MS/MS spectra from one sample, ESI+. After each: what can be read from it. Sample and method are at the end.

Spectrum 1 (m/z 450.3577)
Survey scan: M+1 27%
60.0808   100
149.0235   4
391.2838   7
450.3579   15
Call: Ion formula C27H48NO4+; adduct and structure open. Observed at 661 s. Energy setting: 21.

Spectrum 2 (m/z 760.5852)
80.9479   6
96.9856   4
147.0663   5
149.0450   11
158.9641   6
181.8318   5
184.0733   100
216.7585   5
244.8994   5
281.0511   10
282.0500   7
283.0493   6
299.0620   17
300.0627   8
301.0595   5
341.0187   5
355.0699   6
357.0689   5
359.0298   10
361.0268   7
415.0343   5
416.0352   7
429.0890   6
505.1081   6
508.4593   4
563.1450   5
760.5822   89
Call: Likely formula C42H82NO8P ([M+H]+, ion C42H83NO8P+). Likely class: Glycerophospholipids. Observed at 657 s. Energy setting: 21.

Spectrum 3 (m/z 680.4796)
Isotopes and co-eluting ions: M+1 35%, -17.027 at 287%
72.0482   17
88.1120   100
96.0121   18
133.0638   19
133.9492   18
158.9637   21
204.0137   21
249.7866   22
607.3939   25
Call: Ion formula C42H67NO4P+; adduct and structure open. Another ion of the same compound would help confirm this. Observed at 659 s. Energy setting: 21.

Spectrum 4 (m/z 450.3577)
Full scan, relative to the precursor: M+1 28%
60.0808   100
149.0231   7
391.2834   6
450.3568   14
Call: Ion formula C27H48NO4+; adduct and structure open. Observed at 643 s. Energy setting: 21.

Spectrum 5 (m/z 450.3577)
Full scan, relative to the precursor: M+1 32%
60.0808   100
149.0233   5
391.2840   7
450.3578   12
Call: Ion formula C27H48NO4+; adduct and structure open. Observed at 652 s. Energy setting: 21.

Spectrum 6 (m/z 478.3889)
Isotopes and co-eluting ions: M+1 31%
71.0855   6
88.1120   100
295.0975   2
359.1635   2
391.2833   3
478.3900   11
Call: Ion formula probably C29H52NO4+. Observed at 646 s. Energy setting: 21.

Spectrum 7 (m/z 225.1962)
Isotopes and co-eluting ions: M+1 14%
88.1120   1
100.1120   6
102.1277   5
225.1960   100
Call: [M+H]+ of C13H24N2O: Dicyclohexylurea, O=C(NC1CCCCC1)NC1CCCCC1. Likely class: Organic carbonic acids and derivatives. Observed at 643 s. Energy setting: 21.
Chance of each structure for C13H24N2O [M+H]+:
Dicyclohexylurea, O=C(NC1CCCCC1)NC1CCCCC1: 0.92
something else: 0.08

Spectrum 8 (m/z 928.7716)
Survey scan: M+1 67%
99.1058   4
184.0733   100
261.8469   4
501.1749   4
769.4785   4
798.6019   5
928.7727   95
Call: Fragments are those of a phosphatidylcholine. Mass fits PC 46:1, C54H106NO8P, as [M+H]+. Observed at 648 s. Energy setting: 21.

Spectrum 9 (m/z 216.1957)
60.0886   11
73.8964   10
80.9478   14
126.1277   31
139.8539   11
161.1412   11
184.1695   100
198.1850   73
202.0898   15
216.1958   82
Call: Likely formula C12H25NO2 ([M+H]+, ion C12H26NO2+). Observed at 657 s. Energy setting: 21.

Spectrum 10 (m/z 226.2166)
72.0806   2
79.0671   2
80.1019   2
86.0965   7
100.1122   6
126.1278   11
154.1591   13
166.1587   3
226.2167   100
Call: Ion formula probably C14H28NO+. Observed at 644 s. Energy setting: 21.

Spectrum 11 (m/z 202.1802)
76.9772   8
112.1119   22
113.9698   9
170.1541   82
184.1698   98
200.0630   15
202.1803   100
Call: Likely formula C11H23NO2 ([M+H]+, ion C11H24NO2+). Observed at 656 s. Energy setting: 21.
Chance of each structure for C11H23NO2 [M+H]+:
11-aminoundecanoicacid, NCCCCCCCCCCC(=O)O: 0.11
something else: 0.89

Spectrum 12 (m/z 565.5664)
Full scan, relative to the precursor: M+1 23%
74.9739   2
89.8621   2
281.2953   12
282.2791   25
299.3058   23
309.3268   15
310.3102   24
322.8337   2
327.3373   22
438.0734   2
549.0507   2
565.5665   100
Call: Ion formula C36H73N2O2+; adduct and structure open. Observed at 656 s. Energy setting: 21.

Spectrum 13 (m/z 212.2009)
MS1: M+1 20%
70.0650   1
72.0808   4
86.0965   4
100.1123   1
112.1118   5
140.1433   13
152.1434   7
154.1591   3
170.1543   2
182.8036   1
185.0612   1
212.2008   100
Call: Ion formula C13H26NO+; adduct and structure open. Observed at 652 s. Energy setting: 21.

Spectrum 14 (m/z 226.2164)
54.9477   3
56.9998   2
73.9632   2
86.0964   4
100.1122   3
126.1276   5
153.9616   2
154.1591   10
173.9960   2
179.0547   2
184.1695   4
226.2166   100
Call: Ion formula C14H28NO+; adduct and structure open. Observed at 654 s. Energy setting: 21.

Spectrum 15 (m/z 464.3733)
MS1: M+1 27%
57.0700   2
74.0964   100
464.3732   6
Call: Ion formula probably C28H50NO4+. Observed at 656 s. Energy setting: 21.

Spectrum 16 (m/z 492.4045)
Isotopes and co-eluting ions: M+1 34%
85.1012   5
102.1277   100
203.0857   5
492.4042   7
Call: Ion formula probably C30H54NO4+. Observed at 662 s. Energy setting: 21.

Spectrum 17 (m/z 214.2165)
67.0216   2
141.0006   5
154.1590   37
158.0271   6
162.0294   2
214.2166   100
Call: Likely formula C13H27NO ([M+H]+, ion C13H28NO+). Observed at 652 s. Energy setting: 21.

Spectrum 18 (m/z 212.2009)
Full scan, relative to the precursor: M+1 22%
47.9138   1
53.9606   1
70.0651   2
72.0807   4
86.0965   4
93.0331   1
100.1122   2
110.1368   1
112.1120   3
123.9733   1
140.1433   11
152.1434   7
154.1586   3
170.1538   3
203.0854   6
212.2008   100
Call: Ion formula C13H26NO+; adduct and structure open. Observed at 661 s. Energy setting: 21.

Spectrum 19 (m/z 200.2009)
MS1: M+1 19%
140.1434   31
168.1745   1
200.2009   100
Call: Likely formula C12H25NO ([M+H]+, ion C12H26NO+). Observed at 652 s. Energy setting: 21.

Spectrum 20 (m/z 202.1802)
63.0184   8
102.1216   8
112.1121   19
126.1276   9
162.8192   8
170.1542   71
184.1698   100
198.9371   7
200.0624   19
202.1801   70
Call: Likely formula C11H23NO2 ([M+H]+, ion C11H24NO2+). Observed at 647 s. Energy setting: 21.
Chance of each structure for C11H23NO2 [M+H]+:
11-aminoundecanoicacid, NCCCCCCCCCCC(=O)O: 0.11
something else: 0.89

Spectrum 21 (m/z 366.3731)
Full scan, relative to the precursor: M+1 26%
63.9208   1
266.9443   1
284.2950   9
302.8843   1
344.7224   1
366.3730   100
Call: Ion formula C24H48NO+; adduct and structure open. Observed at 651 s. Energy setting: 21.
Chance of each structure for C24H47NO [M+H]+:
N-cyclohexyloctadecanamide, CCCCCCCCCCCCCCCCCC(=O)NC1CCCCC1: 0.14
something else: 0.86

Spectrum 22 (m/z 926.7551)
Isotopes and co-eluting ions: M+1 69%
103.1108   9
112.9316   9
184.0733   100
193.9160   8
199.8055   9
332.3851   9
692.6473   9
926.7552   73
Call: Level 3: PC 46:2 | C54H104NO8P | [M+H]+. Observed at 646 s. Energy setting: 21.

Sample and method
Source: Homo sapiens; human cytomegalovirus
Mass spectrometer: Thermo Orbitrap Exploris 240
This injection: time: 72 hours post infection; treatment: HCMV infection with phosphonoacetic acid; strain: primary human foreskin fibroblasts (HFF); dose: 100 ug/mL; material: cultured primary fibroblast cells; method: positive mode, reversed phase C18
Study: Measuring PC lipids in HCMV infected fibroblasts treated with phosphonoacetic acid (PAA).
